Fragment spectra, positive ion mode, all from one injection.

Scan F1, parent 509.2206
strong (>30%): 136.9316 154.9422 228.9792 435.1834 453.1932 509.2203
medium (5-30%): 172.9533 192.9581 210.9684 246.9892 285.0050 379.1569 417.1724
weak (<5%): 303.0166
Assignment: Unknown. tR 14.4 min.

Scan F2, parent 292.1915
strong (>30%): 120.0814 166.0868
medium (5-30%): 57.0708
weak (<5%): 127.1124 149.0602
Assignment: Neutral formula C17H25NO3 ([M+H]+); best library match Phe-C8:0, SMILES CCCCCCCC(=O)NC(Cc1ccccc1)C(=O)O. tR 14.0 min.
Fragment ions: 166.0868 C9H12NO2+ loss of C8H14O | 149.0602 C9H9O2+ loss of C8H17NO | 127.1124 C8H15O+ loss of C9H11NO2 | 120.0814 C8H10N+ phenylalanine immonium | 57.0708 C4H9+

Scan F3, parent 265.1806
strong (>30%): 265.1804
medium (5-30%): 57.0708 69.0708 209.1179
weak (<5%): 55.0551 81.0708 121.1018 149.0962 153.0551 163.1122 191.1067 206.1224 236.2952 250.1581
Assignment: C16H25O3+; most likely C16H24O3 as [M+H]+. No structure assigned. (p = 0.90). tR 14.1 min.
Fragment ions: 265.1804 C16H25O3+ (precursor) | 209.1179 C12H17O3+ loss of C4H8 | 191.1067 C12H15O2+ loss of C4H10O | 163.1122 C11H15O+ loss of C5H10O2 | 153.0551 C8H9O3+ loss of C8H16 | 149.0962 C10H13O+ loss of C6H12O2 | 121.1018 C9H13+ loss of C7H12O3 | 69.0708 C5H9+ loss of C11H16O3 | 57.0708 C4H9+ | 55.0551 C4H7+

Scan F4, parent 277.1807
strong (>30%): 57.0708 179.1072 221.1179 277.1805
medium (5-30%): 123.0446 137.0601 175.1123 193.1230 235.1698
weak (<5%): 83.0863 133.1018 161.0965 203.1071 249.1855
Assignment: Composition C17H25O3+; not identified further. (p = 1.00). tR 14.2 min.
Fragment ions: 277.1805 C17H25O3+ (precursor) | 235.1698 C15H23O2+ loss of C2H2O | 221.1179 C13H17O3+ loss of C4H8 | 193.1230 C12H17O2+ loss of C5H8O | 179.1072 C11H15O2+ loss of C6H10O | 175.1123 C12H15O+ loss of C5H10O2 | 137.0601 C8H9O2+ loss of C9H16O | 123.0446 C7H7O2+ loss of C10H18O | 57.0708 C4H9+

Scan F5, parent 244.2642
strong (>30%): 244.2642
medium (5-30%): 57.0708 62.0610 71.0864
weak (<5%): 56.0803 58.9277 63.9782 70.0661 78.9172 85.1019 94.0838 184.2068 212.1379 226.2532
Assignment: C15H34NO+; most likely C15H33NO as [M+H]+. No structure assigned. (p = 0.98). tR 13.9 min.
Fragment ions: 244.2642 C15H34NO+ (precursor) | 226.2532 C15H32N+ loss of H2O | 184.2068 C12H26N+ loss of C3H8O | 85.1019 C6H13+ loss of C9H21NO | 71.0864 C5H11+ loss of C10H23NO | 70.0661 C4H8N+ loss of C11H26O | 62.0610 C2H8NO+ loss of C13H26 | 57.0708 C4H9+ loss of C11H25NO
Structure candidates for C15H33NO [M+H]+, most likely first: 2-(tridecan-2-ylamino)ethanol, CCCCCCCCCCCC(C)NCCO, p=0.15 | none of these, p=0.85

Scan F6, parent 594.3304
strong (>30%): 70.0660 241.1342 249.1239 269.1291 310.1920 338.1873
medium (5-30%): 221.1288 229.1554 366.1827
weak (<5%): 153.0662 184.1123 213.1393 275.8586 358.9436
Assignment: C32H44N5O6+; most likely C32H43N5O6 as [M+H]+. No structure assigned. (p = 0.92). tR 14.5 min.
Fragment ions: 366.1827 C21H24N3O3+ | 338.1873 C20H24N3O2+ | 310.1920 C19H24N3O+ | 269.1291 C16H17N2O2+ | 249.1239 C13H17N2O3+ | 241.1342 C15H17N2O+ | 229.1554 C11H21N2O3+ | 221.1288 C12H17N2O2+ | 213.1393 C14H17N2+ | 70.0660 C4H8N+

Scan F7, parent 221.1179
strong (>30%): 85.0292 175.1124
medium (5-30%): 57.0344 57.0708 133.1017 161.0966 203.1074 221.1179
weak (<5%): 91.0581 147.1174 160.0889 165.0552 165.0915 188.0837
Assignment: Composition C13H17O3+; not identified further. (p = 1.00). tR 13.8 min.
Fragment ions: 221.1179 C13H17O3+ (precursor) | 203.1074 C13H15O2+ loss of H2O | 175.1124 C12H15O+ loss of CH2O2 | 161.0966 C11H13O+ loss of C2H4O2 | 133.1017 C10H13+ loss of C3H4O3 | 85.0292 C4H5O2+ loss of C9H12O | 57.0708 C4H9+ loss of C9H8O3 | 57.0344 C3H5O+ loss of C10H12O2

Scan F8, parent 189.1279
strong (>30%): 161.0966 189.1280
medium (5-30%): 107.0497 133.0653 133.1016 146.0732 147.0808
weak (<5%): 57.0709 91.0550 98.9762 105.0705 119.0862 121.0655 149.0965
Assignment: Composition C13H17O+; not identified further. (p = 1.00). tR 14.5 min.
Fragment ions: 189.1280 C13H17O+ (precursor) | 161.0966 C11H13O+ loss of C2H4 | 147.0808 C10H11O+ loss of C3H6 | 133.1016 C10H13+ loss of C3H4O | 133.0653 C9H9O+ loss of C4H8 | 121.0655 C8H9O+ loss of C5H8 | 107.0497 C7H7O+ loss of C6H10 | 105.0705 C8H9+ loss of C5H8O

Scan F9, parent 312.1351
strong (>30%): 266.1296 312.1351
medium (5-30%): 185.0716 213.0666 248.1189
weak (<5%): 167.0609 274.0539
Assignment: C17H18N3O3+; most likely C17H17N3O3 as [M+H]+. No structure assigned. (p = 1.00). tR 13.9 min.
Fragment ions: 312.1351 C17H18N3O3+ (precursor) | 266.1296 C16H16N3O+ loss of CH2O2 | 248.1189 C16H14N3+ loss of CH2O2 + H2O | 213.0666 C12H9N2O2+ loss of C5H9NO | 185.0716 C11H9N2O+ loss of C6H9NO2
Structure candidates for C17H17N3O3 [M+H]+, most likely first: CC(C)C(NC(=O)c1cc2c(cn1)[nH]c1ccccc12)C(=O)O, p=0.31 | CC(C)C(NC(=O)c1nccc2c1[nH]c1ccccc12)C(=O)O (in silico), p=0.09 | none of these, p=0.60

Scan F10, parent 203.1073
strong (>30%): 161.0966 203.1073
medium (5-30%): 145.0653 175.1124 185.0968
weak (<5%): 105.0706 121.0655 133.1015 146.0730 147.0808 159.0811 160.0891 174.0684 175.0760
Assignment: Composition C13H15O2+; not identified further. (p = 1.00). tR 14.4 min.
Fragment ions: 203.1073 C13H15O2+ (precursor) | 185.0968 C13H13O+ loss of H2O | 175.1124 C12H15O+ loss of CO | 175.0760 C11H11O2+ loss of C2H4 | 161.0966 C11H13O+ loss of C2H2O | 145.0653 C10H9O+ loss of C3H6O

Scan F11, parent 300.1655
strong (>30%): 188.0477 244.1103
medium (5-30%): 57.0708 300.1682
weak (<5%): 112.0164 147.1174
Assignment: Unknown. tR 14.4 min.

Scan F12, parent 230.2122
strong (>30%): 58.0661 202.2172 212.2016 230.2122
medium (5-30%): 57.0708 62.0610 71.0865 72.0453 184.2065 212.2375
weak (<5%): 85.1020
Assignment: C13H28NO2+; most likely C13H27NO2 as [M+H]+. No structure assigned. (p = 0.91). tR 14.4 min.
Fragment ions: 230.2122 C13H28NO2+ (precursor) | 212.2016 C13H26NO+ loss of H2O | 202.2172 C12H28NO+ loss of CO | 184.2065 C12H26N+ loss of CH2O2 | 85.1020 C6H13+ loss of C7H15NO2 | 72.0453 C3H6NO+ loss of C10H22O | 71.0865 C5H11+ loss of C8H17NO2 | 62.0610 C2H8NO+ loss of C11H20O | 58.0661 C3H8N+ loss of C10H20O2 | 57.0708 C4H9+ loss of C9H19NO2

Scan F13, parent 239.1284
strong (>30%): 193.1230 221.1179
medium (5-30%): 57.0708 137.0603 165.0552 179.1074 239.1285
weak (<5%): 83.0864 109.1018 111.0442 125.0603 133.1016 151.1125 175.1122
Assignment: C13H19O4+; most likely C13H18O4 as [M+H]+. No structure assigned. (p = 0.98). tR 14.1 min.
Fragment ions: 239.1285 C13H19O4+ (precursor) | 221.1179 C13H17O3+ loss of H2O | 193.1230 C12H17O2+ loss of CH2O2 | 179.1074 C11H15O2+ loss of C2H4O2 | 165.0552 C9H9O3+ loss of C4H10O | 137.0603 C8H9O2+ loss of C5H10O2 | 83.0864 C6H11+ loss of C7H8O4 | 57.0708 C4H9+ loss of C9H10O4

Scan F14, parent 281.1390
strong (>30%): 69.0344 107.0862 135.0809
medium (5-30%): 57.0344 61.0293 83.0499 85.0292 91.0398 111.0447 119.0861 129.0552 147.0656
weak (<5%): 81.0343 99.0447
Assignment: Composition C15H21O5+; not identified further. (p = 1.00). tR 13.7 min.
Fragment ions: 147.0656 C6H11O4+ loss of C9H10O | 135.0809 C9H11O+ loss of C6H10O4 | 129.0552 C6H9O3+ loss of C9H12O2 | 119.0861 C9H11+ loss of C6H10O5 | 111.0447 C6H7O2+ loss of C9H14O3 | 107.0862 C8H11+ loss of C7H10O5 | 91.0398 C3H7O3+ loss of C12H14O2 | 85.0292 C4H5O2+ loss of C11H16O3 | 83.0499 C5H7O+ loss of C10H14O4 | 81.0343 C5H5O+ | 69.0344 C4H5O+ | 61.0293 C2H5O2+ | 57.0344 C3H5O+
Structure candidates for C15H22O6 [M+H-H2O]+, most likely first: Cc1ccc(C2OC(CO)C(O)C(C(O)CO)O2)cc1C, p=0.27 | Cc1ccc(C2OCC(O)C(C(O)C(O)CO)O2)cc1C, p=0.09 | Cc1ccc(C2OCC(O)C(C(O)C(O)CO)O2)c(C)c1, p=0.07 | none of these, p=0.57

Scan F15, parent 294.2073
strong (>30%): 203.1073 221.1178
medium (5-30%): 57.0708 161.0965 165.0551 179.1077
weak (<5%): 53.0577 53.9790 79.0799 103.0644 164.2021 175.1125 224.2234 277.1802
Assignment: Composition C17H28NO3+; not identified further. Class: Benzene and substituted derivatives. (p = 1.00). tR 14.0 min.
Fragment ions: 221.1178 C13H17O3+ loss of C4H11N | 179.1077 C11H15O2+ loss of C6H13NO | 165.0551 C9H9O3+ loss of C8H19N | 161.0965 C11H13O+ loss of C6H15NO2 | 57.0708 C4H9+

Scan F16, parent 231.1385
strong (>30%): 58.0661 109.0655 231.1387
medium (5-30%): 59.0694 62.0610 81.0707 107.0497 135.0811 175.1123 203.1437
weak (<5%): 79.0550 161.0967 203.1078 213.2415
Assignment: Composition C15H19O2+; not identified further. (p = 0.99). tR 13.9 min.
Fragment ions: 231.1387 C15H19O2+ (precursor) | 203.1437 C14H19O+ loss of CO | 203.1078 C13H15O2+ loss of C2H4 | 175.1123 C12H15O+ loss of C3H4O | 161.0967 C11H13O+ loss of C4H6O | 135.0811 C9H11O+ loss of C6H8O | 109.0655 C7H9O+ loss of C8H10O | 107.0497 C7H7O+ loss of C8H12O | 81.0707 C6H9+ loss of C9H10O2 | 79.0550 C6H7+ loss of C9H12O2

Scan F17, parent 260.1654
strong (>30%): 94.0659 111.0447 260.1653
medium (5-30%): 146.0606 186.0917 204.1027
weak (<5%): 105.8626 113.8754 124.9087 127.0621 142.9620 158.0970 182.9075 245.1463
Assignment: C16H22NO2+; most likely C16H21NO2 as [M+H]+. No structure assigned. Class: Benzene and substituted derivatives. (p = 0.88). tR 14.0 min.
Fragment ions: 260.1653 C16H22NO2+ (precursor) | 204.1027 C12H14NO2+ loss of C4H8 | 186.0917 C12H12NO+ loss of C4H10O | 146.0606 C9H8NO+ loss of C7H14O | 111.0447 C6H7O2+ loss of C10H15N | 94.0659 C6H8N+ loss of C10H14O2

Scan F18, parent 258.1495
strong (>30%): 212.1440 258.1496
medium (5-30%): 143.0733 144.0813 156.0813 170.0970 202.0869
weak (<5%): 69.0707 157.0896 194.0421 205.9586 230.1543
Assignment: C16H20NO2+; most likely C16H19NO2 as [M+H]+. No structure assigned. Class: Carboxylic acids and derivatives. (p = 0.99). tR 14.4 min.
Fragment ions: 258.1496 C16H20NO2+ (precursor) | 212.1440 C15H18N+ loss of CH2O2 | 202.0869 C12H12NO2+ loss of C4H8 | 170.0970 C12H12N+ loss of C4H8O2 | 156.0813 C11H10N+ loss of C5H10O2 | 144.0813 C10H10N+ loss of C6H10O2 | 143.0733 C10H9N+• | 69.0707 C5H9+ loss of C11H11NO2
Structure candidates for C16H19NO2 [M+H]+, most likely first: 4-methyl-2-(naphthalen-2-ylamino)pentanoic acid, CC(C)CC(Nc1ccc2ccccc2c1)C(=O)O, p=0.16 | none of these, p=0.84

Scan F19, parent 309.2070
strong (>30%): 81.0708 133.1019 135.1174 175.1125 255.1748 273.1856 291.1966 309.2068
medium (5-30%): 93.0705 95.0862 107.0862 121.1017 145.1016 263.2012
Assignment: Composition C18H29O4+; not identified further. (p = 1.00). tR 13.7 min.
Fragment ions: 309.2068 C18H29O4+ (precursor) | 291.1966 C18H27O3+ loss of H2O | 273.1856 C18H25O2+ loss of 2 H2O | 263.2012 C17H27O2+ loss of CH2O2 | 255.1748 C18H23O+ loss of 3 H2O | 175.1125 C12H15O+ loss of C6H14O3 | 145.1016 C11H13+ loss of C7H16O4 | 135.1174 C10H15+ loss of C8H14O4 | 133.1019 C10H13+ loss of C8H16O4 | 121.1017 C9H13+ loss of C9H16O4 | 107.0862 C8H11+ | 95.0862 C7H11+ | 93.0705 C7H9+ | 81.0708 C6H9+

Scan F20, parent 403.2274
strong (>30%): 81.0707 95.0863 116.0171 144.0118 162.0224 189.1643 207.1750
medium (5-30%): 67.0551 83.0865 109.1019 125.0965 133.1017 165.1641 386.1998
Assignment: Composition C19H35N2O5S+; not identified further. Class: Carboxylic acids and derivatives. (p = 0.97). tR 14.1 min.
Fragment ions: 386.1998 C19H32NO5S+ loss of NH3 | 207.1750 C14H23O+ loss of C5H12N2O4S | 189.1643 C14H21+ | 165.1641 C12H21+ | 162.0224 C5H8NO3S+ | 144.0118 C5H6NO2S+ | 133.1017 C10H13+ | 125.0965 C8H13O+ | 116.0171 C4H6NOS+ | 109.1019 C8H13+ | 95.0863 C7H11+ | 83.0865 C6H11+ | 81.0707 C6H9+ | 67.0551 C5H7+

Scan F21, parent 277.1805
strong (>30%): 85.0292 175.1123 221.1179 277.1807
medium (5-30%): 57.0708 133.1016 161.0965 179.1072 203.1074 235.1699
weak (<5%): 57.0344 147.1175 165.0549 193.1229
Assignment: Composition C17H25O3+; not identified further. (p = 0.99). tR 13.8 min.
Fragment ions: 277.1807 C17H25O3+ (precursor) | 235.1699 C15H23O2+ loss of C2H2O | 221.1179 C13H17O3+ loss of C4H8 | 203.1074 C13H15O2+ loss of C4H10O | 179.1072 C11H15O2+ loss of C6H10O | 175.1123 C12H15O+ loss of C5H10O2 | 165.0549 C9H9O3+ loss of C8H16 | 161.0965 C11H13O+ loss of C6H12O2 | 133.1016 C10H13+ loss of C7H12O3 | 85.0292 C4H5O2+ loss of C13H20O | 57.0708 C4H9+ | 57.0344 C3H5O+

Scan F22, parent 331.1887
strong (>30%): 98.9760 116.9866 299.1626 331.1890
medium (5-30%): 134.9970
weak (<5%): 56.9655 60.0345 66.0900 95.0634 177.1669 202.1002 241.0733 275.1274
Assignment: No annotation. tR 14.4 min.

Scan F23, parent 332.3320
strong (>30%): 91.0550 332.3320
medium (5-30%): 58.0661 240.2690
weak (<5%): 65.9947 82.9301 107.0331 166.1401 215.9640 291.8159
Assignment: Benzyl-dimethyl-tetradecylammonium, CCCCCCCCCCCCCC[N+](C)(C)Cc1ccccc1 or a close isomer (C23H42N, [M]+). Class: Benzene and substituted derivatives. (p = 0.95). tR 14.3 min.
Fragment ions: 332.3320 C23H42N+ (precursor) | 240.2690 C16H34N+ loss of C7H8 | 91.0550 C7H7+ | 58.0661 C3H8N+
Structure candidates for C23H42N [M]+, most likely first: Benzyl-dimethyl-tetradecylammonium, CCCCCCCCCCCCCC[N+](C)(C)Cc1ccccc1, p=0.95 | none of these, p=0.05

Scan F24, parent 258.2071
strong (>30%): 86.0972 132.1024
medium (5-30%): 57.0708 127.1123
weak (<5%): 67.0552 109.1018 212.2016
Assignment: C14H27NO3, seen as [M+H]+. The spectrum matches Leu-C8:0, C(CCCCCC)C(=O)NC(CC(C)C)C(=O)O (MSI level 2). Regioisomers cannot be ruled out by MS2. tR 13.9 min.
Fragment ions: 212.2016 C13H26NO+ loss of CH2O2 | 132.1024 C6H14NO2+ loss of C8H14O | 127.1123 C8H15O+ loss of C6H13NO2 | 109.1018 C8H13+ loss of C6H15NO3 | 86.0972 C5H12N+ loss of C9H16O3 | 67.0552 C5H7+ loss of C9H21NO3 | 57.0708 C4H9+

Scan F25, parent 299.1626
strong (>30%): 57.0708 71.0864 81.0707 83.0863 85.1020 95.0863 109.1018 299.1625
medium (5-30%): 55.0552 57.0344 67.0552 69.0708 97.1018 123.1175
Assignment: Composition C17H24NaO3+; not identified further. This ion alone may not settle the call. (p = 0.92). tR 14.0 min.
Fragment ions: 299.1625 C17H24NaO3+ (precursor) | 123.1175 C9H15+ loss of C8H9NaO3 | 109.1018 C8H13+ loss of C9H11NaO3 | 97.1018 C7H13+ | 95.0863 C7H11+ | 85.1020 C6H13+ | 83.0863 C6H11+ | 81.0707 C6H9+ | 71.0864 C5H11+ | 69.0708 C5H9+ | 67.0552 C5H7+ | 57.0708 C4H9+ | 57.0344 C3H5O+ | 55.0552 C4H7+

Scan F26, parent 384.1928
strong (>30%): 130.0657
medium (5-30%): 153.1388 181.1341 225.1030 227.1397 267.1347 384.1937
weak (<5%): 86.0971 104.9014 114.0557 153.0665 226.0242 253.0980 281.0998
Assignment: C21H26N3O4+; most likely C21H25N3O4 as [M+H]+. No structure assigned. Class: Carboxylic acids and derivatives. (p = 0.96). tR 13.8 min.
Fragment ions: 384.1937 C21H26N3O4+ (precursor) | 267.1347 C13H19N2O4+ loss of C8H7N | 253.0980 C15H13N2O2+ loss of C6H13NO2 | 227.1397 C11H19N2O3+ loss of C10H7NO | 225.1030 C14H13N2O+ loss of C7H13NO3 | 181.1341 C10H17N2O+ | 153.1388 C9H17N2+ | 153.0665 C7H9N2O2+ | 130.0657 C9H8N+ | 86.0971 C5H12N+

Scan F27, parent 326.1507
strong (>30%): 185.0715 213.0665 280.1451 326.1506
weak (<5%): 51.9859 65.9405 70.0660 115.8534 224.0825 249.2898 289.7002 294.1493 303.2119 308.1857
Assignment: C18H20N3O3+; most likely C18H19N3O3 as [M+H]+. No structure assigned. (p = 1.00). tR 14.5 min.
Fragment ions: 326.1506 C18H20N3O3+ (precursor) | 280.1451 C17H18N3O+ loss of CH2O2 | 213.0665 C12H9N2O2+ loss of C6H11NO | 185.0715 C11H9N2O+ loss of C7H11NO2
Structure candidates for C18H19N3O3 [M+H]+, most likely first: CCC(C)C(NC(=O)c1cc2c(cn1)[nH]c1ccccc12)C(=O)O, p=0.05 | CC(C)CC(NC(=O)c1nccc2c1[nH]c1ccccc12)C(=O)O (in silico), p=0.04 | CC(C)CC(NC(=O)c1cc2c(cn1)[nH]c1ccccc12)C(=O)O, p=0.03 | none of these, p=0.88

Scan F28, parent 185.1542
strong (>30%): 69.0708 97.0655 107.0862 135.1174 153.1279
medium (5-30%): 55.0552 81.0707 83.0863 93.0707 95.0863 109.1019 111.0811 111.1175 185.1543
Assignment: Composition C11H21O2+; not identified further. (p = 1.00). tR 13.8 min.
Fragment ions: 185.1543 C11H21O2+ (precursor) | 153.1279 C10H17O+ loss of CH4O | 135.1174 C10H15+ loss of CH6O2 | 111.1175 C8H15+ loss of C3H6O2 | 111.0811 C7H11O+ loss of C4H10O | 109.1019 C8H13+ loss of C3H8O2 | 107.0862 C8H11+ loss of C3H10O2 | 97.0655 C6H9O+ loss of C5H12O | 95.0863 C7H11+ loss of C4H10O2 | 93.0707 C7H9+ loss of C4H12O2 | 83.0863 C6H11+ loss of C5H10O2 | 81.0707 C6H9+ loss of C5H12O2 | 69.0708 C5H9+ loss of C6H12O2 | 55.0552 C4H7+ loss of C7H14O2

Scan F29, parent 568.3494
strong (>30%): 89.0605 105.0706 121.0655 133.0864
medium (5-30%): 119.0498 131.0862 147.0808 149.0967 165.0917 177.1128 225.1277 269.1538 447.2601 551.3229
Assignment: Composition C30H50NO9+; not identified further. (p = 0.92). tR 14.4 min.
Fragment ions: 551.3229 C30H47O9+ loss of NH3 | 447.2601 C22H39O9+ loss of C8H11N | 269.1538 C18H21O2+ | 225.1277 C16H17O+ | 177.1128 C8H17O4+ | 165.0917 C10H13O2+ | 149.0967 C10H13O+ | 147.0808 C10H11O+ | 133.0864 C6H13O3+ | 131.0862 C10H11+ | 121.0655 C8H9O+ | 119.0498 C8H7O+ | 105.0706 C8H9+ | 89.0605 C4H9O2+

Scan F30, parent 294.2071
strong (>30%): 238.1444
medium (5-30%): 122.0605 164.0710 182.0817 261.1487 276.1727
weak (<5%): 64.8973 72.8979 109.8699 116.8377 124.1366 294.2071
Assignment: C17H28NO3+; most likely C17H27NO3 as [M+H]+. No structure assigned. (p = 0.96). tR 14.4 min.
Fragment ions: 294.2071 C17H28NO3+ (precursor) | 276.1727 C17H24O3+• | 238.1444 C13H20NO3+ loss of C4H8 | 182.0817 C9H12NO3+ loss of C8H16 | 164.0710 C9H10NO2+ loss of C8H18O | 122.0605 C7H8NO+ loss of C10H20O2

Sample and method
Species: Pseudomonas putida
Mass spectrometer: Q Exactive
Preparation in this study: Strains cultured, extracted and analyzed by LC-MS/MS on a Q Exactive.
Strain: 16YSM-E48
Data set: Tiny Earth JGI strains Batch 1
